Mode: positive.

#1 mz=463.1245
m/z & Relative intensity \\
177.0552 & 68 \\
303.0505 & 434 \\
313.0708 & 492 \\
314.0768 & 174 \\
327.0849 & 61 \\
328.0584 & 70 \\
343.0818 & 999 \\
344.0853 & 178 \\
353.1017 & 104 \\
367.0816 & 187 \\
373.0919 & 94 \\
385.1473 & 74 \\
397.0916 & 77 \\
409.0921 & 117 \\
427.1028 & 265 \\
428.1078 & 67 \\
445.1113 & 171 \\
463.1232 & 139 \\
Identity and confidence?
Composition C22H23O11+; not identified further. Observed at 3.9 min.
Peaks: 463.1232 = C22H23O11+ precursor; 427.1028 = C22H19O9+ loss of 2 H2O; 409.0921 = C22H17O8+ loss of 3 H2O; 397.0916 = C21H17O8+ loss of CH6O3; 373.0919 = C19H17O8+ loss of C3H6O3; 367.0816 = C20H15O7+ loss of C2H8O4; 353.1017 = C20H17O6+; 343.0818 = C18H15O7+; 313.0708 = C17H13O6+; 303.0505 = C15H11O7+; 177.0552 = C10H9O3+

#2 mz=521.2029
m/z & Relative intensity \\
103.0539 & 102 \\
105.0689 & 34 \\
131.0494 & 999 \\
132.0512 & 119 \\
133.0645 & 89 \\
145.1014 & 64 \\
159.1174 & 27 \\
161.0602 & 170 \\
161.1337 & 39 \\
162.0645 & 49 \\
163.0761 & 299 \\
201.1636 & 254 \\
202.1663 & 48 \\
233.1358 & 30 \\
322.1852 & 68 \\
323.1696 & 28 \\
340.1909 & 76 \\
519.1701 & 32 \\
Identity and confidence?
Composition C26H33O11+; not identified further. Observed at 3.3 min.
Peaks: 201.1636 = C15H21+; 163.0761 = C10H11O2+; 161.0602 = C10H9O2+; 145.1014 = C11H13+; 133.0645 = C9H9O+; 131.0494 = C9H7O+; 103.0539 = C8H7+

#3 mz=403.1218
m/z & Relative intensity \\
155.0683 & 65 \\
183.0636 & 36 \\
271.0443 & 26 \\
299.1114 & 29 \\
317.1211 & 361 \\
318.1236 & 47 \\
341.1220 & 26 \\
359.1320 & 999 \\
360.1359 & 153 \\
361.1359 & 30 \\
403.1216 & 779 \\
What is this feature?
C15H24NaO11+; most likely C15H24O11 as [M+Na]+. No structure assigned. Observed at 3.2 min.
Peaks: 403.1216 = C15H24NaO11+ precursor; 359.1320 = C14H24NaO9+ loss of CO2; 317.1211 = C12H22NaO8+ loss of C3H2O3; 155.0683 = C6H12NaO3+

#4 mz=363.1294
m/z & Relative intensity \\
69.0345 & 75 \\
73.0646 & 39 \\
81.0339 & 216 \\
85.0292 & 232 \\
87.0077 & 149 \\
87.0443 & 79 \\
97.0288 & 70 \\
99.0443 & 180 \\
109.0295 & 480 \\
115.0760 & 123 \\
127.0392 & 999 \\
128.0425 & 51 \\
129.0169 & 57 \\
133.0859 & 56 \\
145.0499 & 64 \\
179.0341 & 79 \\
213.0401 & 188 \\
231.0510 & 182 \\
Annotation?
Tentative composition C15H23O10+. Observed at 3.4 min.
Peaks: 231.0510 = C9H11O7+; 213.0401 = C9H9O6+; 179.0341 = C9H7O4+; 145.0499 = C6H9O4+; 133.0859 = C6H13O3+; 127.0392 = C6H7O3+; 115.0760 = C6H11O2+; 109.0295 = C6H5O2+; 99.0443 = C5H7O2+; 97.0288 = C5H5O2+; 87.0443 = C4H7O2+; 87.0077 = C3H3O3+; 85.0292 = C4H5O2+; 81.0339 = C5H5O+; 69.0345 = C4H5O+

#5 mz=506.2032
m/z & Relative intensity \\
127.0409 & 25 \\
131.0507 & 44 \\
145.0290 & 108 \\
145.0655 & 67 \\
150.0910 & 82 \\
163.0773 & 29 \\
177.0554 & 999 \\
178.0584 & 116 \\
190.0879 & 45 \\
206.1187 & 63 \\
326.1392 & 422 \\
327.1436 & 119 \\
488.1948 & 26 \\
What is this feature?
C25H32NO10+; most likely C25H31NO10 as [M+H]+. No structure assigned. Class: Fatty Acyls. Observed at 3.5 min.
Peaks: 326.1392 = C19H20NO4+; 206.1187 = C12H16NO2+; 190.0879 = C11H12NO2+; 177.0554 = C10H9O3+; 150.0910 = C9H12NO+; 145.0655 = C10H9O+; 145.0290 = C9H5O2+

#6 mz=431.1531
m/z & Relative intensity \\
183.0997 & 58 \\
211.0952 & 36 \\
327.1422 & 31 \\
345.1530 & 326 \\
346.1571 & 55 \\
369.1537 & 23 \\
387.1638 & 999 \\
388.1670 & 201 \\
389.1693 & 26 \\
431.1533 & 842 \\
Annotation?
C17H28NaO11+; most likely C17H28O11 as [M+Na]+. No structure assigned. Observed at 4.1 min.
Peaks: 431.1533 = C17H28NaO11+ precursor; 387.1638 = C16H28NaO9+ loss of CO2; 345.1530 = C14H26NaO8+ loss of C3H2O3; 183.0997 = C8H16NaO3+

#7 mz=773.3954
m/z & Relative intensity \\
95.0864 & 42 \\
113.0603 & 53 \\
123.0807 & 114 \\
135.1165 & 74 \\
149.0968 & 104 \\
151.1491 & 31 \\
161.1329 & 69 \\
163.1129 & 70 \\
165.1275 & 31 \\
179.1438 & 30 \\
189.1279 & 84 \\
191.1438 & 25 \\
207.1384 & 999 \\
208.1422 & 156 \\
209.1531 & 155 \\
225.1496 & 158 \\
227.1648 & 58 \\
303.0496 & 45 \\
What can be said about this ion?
Composition C38H61O16+; not identified further. Observed at 3.2 min.
Peaks: 303.0496 = C15H11O7+; 227.1648 = C13H23O3+; 225.1496 = C13H21O3+; 207.1384 = C13H19O2+; 189.1279 = C13H17O+; 163.1129 = C11H15O+; 161.1329 = C12H17+; 149.0968 = C10H13O+; 135.1165 = C10H15+; 123.0807 = C8H11O+; 113.0603 = C6H9O2+; 95.0864 = C7H11+
Structure candidates for C19H30O8 [2M+H]+, most likely first: CC1=C(C=CC(C)O)C(C)(C)CC(OC2OC(CO)C(O)C(O)C2O)C1=O (in silico) 0.13; Apocynoside I, CC(O)C=CC1C(COC2OC(CO)C(O)C(O)C2O)=CC(=O)CC1(C)C 0.05; CC1=CC(=O)CC(C)(C)C1=CC(O)C(C)OC1OC(CO)C(O)C(O)C1O 0.04; CC1=C(C=CC(C)OC2OC(CO)C(O)C(O)C2O)C(C)(C)CC(O)C1=O 0.04; none of these 0.74

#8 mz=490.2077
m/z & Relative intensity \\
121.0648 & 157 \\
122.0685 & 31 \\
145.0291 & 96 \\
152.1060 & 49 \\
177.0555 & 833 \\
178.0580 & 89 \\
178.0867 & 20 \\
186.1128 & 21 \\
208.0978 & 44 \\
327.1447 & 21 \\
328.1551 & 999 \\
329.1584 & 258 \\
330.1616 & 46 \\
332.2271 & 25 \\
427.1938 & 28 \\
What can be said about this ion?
C25H32NO9+; most likely C25H31NO9 as [M+H]+. No structure assigned. Observed at 4.0 min.
Peaks: 328.1551 = C19H22NO4+; 208.0978 = C11H14NO3+; 177.0555 = C10H9O3+; 145.0291 = C9H5O2+; 121.0648 = C8H9O+

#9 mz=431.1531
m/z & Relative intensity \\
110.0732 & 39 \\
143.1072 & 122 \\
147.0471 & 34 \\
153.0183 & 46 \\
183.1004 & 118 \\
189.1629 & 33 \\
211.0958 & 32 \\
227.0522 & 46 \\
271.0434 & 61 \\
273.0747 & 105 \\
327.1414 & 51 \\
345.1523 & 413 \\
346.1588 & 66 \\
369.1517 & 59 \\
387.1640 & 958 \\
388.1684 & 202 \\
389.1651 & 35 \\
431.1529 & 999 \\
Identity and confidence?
C17H28NaO11+; most likely C17H28O11 as [M+Na]+. No structure assigned. Observed at 4.0 min.
Peaks: 431.1529 = C17H28NaO11+ precursor; 387.1640 = C16H28NaO9+ loss of CO2; 369.1517 = C16H26NaO8+ loss of CH2O3; 345.1523 = C14H26NaO8+ loss of C3H2O3; 327.1414 = C14H24NaO7+; 271.0434 = C9H12NaO8+; 183.1004 = C8H16NaO3+; 153.0183 = C7H5O4+; 143.1072 = C8H15O2+

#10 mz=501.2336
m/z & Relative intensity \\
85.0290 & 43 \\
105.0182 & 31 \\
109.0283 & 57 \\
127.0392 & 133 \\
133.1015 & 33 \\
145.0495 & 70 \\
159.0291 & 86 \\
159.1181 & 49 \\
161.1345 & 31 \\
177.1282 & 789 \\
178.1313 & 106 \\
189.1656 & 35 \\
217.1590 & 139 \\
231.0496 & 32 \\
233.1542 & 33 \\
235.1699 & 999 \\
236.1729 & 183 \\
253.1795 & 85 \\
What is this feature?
Composition C24H37O11+; not identified further. Observed at 4.0 min.
Peaks: 253.1795 = C15H25O3+; 235.1699 = C15H23O2+; 217.1590 = C15H21O+; 177.1282 = C12H17O+; 159.1181 = C12H15+; 159.0291 = C6H7O5+; 145.0495 = C6H9O4+; 127.0392 = C6H7O3+; 109.0283 = C6H5O2+; 85.0290 = C4H5O2+

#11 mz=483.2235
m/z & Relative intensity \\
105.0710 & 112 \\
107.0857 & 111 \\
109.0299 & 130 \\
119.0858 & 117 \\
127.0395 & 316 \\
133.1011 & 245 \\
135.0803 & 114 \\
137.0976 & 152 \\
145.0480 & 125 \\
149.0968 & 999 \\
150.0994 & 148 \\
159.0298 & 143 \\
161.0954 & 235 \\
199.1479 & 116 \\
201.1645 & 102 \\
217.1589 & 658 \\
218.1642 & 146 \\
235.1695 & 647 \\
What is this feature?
Composition C24H35O10+; not identified further. Observed at 4.2 min.
Peaks: 235.1695 = C15H23O2+; 217.1589 = C15H21O+; 201.1645 = C15H21+; 199.1479 = C15H19+; 159.0298 = C6H7O5+; 149.0968 = C10H13O+; 135.0803 = C9H11O+; 133.1011 = C10H13+; 127.0395 = C6H7O3+; 119.0858 = C9H11+; 107.0857 = C8H11+; 105.0710 = C8H9+

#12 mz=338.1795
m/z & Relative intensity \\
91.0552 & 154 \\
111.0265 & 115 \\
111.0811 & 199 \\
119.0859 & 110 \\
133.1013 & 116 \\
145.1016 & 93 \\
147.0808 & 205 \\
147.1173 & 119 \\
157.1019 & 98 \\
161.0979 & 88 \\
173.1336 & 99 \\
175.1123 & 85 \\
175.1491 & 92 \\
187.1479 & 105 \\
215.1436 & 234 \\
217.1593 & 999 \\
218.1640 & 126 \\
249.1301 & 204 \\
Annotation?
Composition C18H28NO3S+; not identified further. Observed at 3.6 min.
Peaks: 217.1593 = C15H21O+; 215.1436 = C15H19O+; 187.1479 = C14H19+; 175.1491 = C13H19+; 175.1123 = C12H15O+; 173.1336 = C13H17+; 157.1019 = C12H13+; 147.1173 = C11H15+; 147.0808 = C10H11O+; 145.1016 = C11H13+; 133.1013 = C10H13+; 119.0859 = C9H11+; 111.0811 = C7H11O+; 111.0265 = C6H7S+; 91.0552 = C7H7+

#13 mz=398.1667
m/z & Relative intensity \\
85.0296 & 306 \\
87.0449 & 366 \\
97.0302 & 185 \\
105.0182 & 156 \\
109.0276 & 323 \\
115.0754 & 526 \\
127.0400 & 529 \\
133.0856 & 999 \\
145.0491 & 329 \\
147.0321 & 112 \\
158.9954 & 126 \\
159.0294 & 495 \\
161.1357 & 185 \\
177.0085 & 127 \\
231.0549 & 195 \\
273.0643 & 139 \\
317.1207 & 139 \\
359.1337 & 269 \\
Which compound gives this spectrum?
C15H28NO11+; most likely C15H24O11 as [M+NH4]+. No structure assigned. Observed at 3.4 min.
Peaks: 159.0294 = C6H7O5+; 145.0491 = C6H9O4+; 133.0856 = C6H13O3+; 127.0400 = C6H7O3+; 115.0754 = C6H11O2+; 105.0182 = C3H5O4+; 87.0449 = C4H7O2+; 85.0296 = C4H5O2+

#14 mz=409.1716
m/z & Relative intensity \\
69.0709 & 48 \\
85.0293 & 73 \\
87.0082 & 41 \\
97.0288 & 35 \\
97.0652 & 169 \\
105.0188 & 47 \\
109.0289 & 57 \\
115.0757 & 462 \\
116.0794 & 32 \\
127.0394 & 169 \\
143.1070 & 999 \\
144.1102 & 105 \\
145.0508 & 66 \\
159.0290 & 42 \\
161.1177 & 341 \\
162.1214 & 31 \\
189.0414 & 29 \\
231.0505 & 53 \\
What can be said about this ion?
Composition C17H29O11+; not identified further. Observed at 4.1 min.
Peaks: 231.0505 = C9H11O7+; 161.1177 = C8H17O3+; 159.0290 = C6H7O5+; 145.0508 = C6H9O4+; 143.1070 = C8H15O2+; 127.0394 = C6H7O3+; 115.0757 = C6H11O2+; 109.0289 = C6H5O2+; 105.0188 = C3H5O4+; 97.0652 = C6H9O+; 87.0082 = C3H3O3+; 85.0293 = C4H5O2+; 69.0709 = C5H9+

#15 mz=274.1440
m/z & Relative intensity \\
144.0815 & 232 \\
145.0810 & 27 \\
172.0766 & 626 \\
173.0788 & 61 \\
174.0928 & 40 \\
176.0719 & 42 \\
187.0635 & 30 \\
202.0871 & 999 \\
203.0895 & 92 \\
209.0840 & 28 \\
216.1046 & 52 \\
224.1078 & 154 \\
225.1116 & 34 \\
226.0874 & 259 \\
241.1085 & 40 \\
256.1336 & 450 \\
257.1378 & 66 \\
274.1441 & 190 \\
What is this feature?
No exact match. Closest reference: Ribalinine, Cn1c2c(c(=O)c3ccccc31)CC(O)C(C)(C)O2 ([M+H]+ 260.1281), shifted by +14.0157 (+CH2). 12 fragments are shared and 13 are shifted. That gives C16H19NO3 ([M+H]+). The scaffold is a hypothesis. Observed at 3.3 min.
Peaks: 274.1441 = C16H20NO3+ precursor; 256.1336 = C16H18NO2+ loss of H2O; 226.0874 = C14H12NO2+ loss of C2H8O; 224.1078 = C15H14NO+ loss of CH6O2; 202.0871 = C12H12NO2+ loss of C4H8O; 176.0719 = C10H10NO2+ loss of C6H10O; 174.0928 = C11H12NO+; 172.0766 = C11H10NO+; 144.0815 = C10H10N+

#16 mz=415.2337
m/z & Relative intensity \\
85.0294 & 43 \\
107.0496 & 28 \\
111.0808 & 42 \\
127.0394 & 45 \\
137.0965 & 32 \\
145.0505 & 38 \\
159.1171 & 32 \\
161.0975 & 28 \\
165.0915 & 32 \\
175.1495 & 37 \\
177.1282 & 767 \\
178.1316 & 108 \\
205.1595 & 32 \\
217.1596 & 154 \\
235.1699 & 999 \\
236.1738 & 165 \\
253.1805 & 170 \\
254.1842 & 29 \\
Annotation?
Level 3: related to the [M+H]+ ion of 3,5,5-Trimethyl-4-[3-(beta-D-glucopyranosyloxy)butyl]-2-cyclohexene-1-one, CC1=CC(=O)CC(C)(C)C1CCC(C)OC1OC(CO)C(O)C(O)C1O, with +C2H2O (+42.0106 Da). (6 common, 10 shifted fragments) So [M+H]+ of C21H34O8. The formula is firmer than the structure. Observed at 3.7 min.
Peaks: 253.1805 = C15H25O3+; 235.1699 = C15H23O2+; 217.1596 = C15H21O+; 177.1282 = C12H17O+; 175.1495 = C13H19+; 165.0915 = C10H13O2+; 161.0975 = C11H13O+; 145.0505 = C6H9O4+; 137.0965 = C9H13O+; 127.0394 = C6H7O3+; 111.0808 = C7H11O+; 85.0294 = C4H5O2+

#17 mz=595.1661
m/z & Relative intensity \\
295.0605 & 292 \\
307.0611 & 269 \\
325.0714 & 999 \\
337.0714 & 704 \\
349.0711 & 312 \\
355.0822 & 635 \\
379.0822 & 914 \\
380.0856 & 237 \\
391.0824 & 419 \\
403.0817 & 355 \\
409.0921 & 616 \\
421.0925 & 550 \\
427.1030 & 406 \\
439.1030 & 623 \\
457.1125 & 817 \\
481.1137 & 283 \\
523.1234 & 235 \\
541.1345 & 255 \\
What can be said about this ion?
C27H30O15, seen as [M+H]+. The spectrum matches Vicenin 2, O=c1cc(-c2ccc(O)cc2)oc2c(C3OC(CO)C(O)C(O)C3O)c(O)c(C3OC(CO)C(O)C(O)C3O)c(O)c12 (MSI level 2). The isomer 5,7-dihydroxy-3-(4-hydroxyphenyl)-6,8-bis[3,4,5-trihydroxy-6-(hydroxymethyl)oxan-2-yl]chromen-4-one (O=c1c(-c2ccc(O)cc2)coc2c(C3OC(CO)C(O)C(O)C3O)c(O)c(C3OC(CO)C(O)C(O)C3O)c(O)c12) fits about as well. Belongs to Phenylpropanoids and polyketides > Flavonoids. Observed at 3.4 min.
Peaks: 541.1345 = C27H25O12+ loss of 3 H2O; 523.1234 = C27H23O11+ loss of H8O4; 481.1137 = C25H21O10+; 457.1125 = C23H21O10+; 427.1030 = C22H19O9+; 355.0822 = C19H15O7+; 337.0714 = C19H13O6+; 325.0714 = C18H13O6+; 307.0611 = C18H11O5+; 295.0605 = C17H11O5+

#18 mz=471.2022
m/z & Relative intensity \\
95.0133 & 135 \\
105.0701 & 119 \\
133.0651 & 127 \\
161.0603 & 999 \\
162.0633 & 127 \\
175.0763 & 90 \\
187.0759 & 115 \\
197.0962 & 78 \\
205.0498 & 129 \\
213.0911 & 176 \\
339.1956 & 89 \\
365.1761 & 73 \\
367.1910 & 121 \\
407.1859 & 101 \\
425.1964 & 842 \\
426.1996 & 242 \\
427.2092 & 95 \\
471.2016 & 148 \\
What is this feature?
Level 3: C26H30O8 | [M+H]+ | Limonin or isomer | CC1(C)OC2CC(=O)OCC23C1CC(=O)C1(C)C3CCC2(C)C(c3ccoc3)OC(=O)C3OC321. (Lipids and lipid-like molecules / Prenol lipids). Observed at 3.8 min.
Peaks: 471.2016 = C26H31O8+ precursor; 425.1964 = C25H29O6+ loss of CH2O2; 407.1859 = C25H27O5+ loss of CH2O2 + H2O; 367.1910 = C23H27O4+; 365.1761 = C23H25O4+; 339.1956 = C22H27O3+; 213.0911 = C14H13O2+; 205.0498 = C11H9O4+; 197.0962 = C14H13O+; 187.0759 = C12H11O2+; 175.0763 = C11H11O2+; 161.0603 = C10H9O2+; 133.0651 = C9H9O+; 105.0701 = C8H9+; 95.0133 = C5H3O2+

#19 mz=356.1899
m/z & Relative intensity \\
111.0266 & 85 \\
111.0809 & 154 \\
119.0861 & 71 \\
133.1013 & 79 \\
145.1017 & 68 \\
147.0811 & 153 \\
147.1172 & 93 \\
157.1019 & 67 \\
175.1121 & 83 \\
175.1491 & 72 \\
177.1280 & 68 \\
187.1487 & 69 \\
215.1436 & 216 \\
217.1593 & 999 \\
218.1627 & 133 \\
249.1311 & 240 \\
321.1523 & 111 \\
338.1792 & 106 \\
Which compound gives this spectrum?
Composition C18H30NO4S+; not identified further. Observed at 3.6 min.
Peaks: 338.1792 = C18H28NO3S+ loss of H2O; 321.1523 = C18H25O3S+ loss of H2O + NH3; 249.1311 = C15H21OS+; 217.1593 = C15H21O+; 215.1436 = C15H19O+; 187.1487 = C14H19+; 177.1280 = C12H17O+; 175.1491 = C13H19+; 175.1121 = C12H15O+; 157.1019 = C12H13+; 147.1172 = C11H15+; 147.0811 = C10H11O+; 145.1017 = C11H13+; 133.1013 = C10H13+; 119.0861 = C9H11+; 111.0809 = C7H11O+; 111.0266 = C6H7S+

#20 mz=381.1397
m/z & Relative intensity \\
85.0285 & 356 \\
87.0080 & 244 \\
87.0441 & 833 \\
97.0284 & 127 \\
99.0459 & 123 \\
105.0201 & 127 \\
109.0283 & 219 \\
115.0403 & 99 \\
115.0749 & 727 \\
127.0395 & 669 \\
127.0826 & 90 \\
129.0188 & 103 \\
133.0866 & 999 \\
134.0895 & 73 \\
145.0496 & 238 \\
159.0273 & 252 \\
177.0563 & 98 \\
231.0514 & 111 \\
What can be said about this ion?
C15H25O11+; most likely C15H24O11 as [M+H]+. No structure assigned. Observed at 3.3 min.
Peaks: 231.0514 = C9H11O7+; 145.0496 = C6H9O4+; 133.0866 = C6H13O3+; 129.0188 = C5H5O4+; 127.0395 = C6H7O3+; 115.0749 = C6H11O2+; 115.0403 = C5H7O3+; 109.0283 = C6H5O2+; 97.0284 = C5H5O2+; 87.0441 = C4H7O2+; 87.0080 = C3H3O3+; 85.0285 = C4H5O2+

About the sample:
Source given for the study: food metagenome
Mass spectrometer: maXis
Run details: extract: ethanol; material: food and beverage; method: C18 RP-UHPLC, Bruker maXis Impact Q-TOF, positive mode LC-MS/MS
Title: Global Foodomics dataset 3500
MassIVE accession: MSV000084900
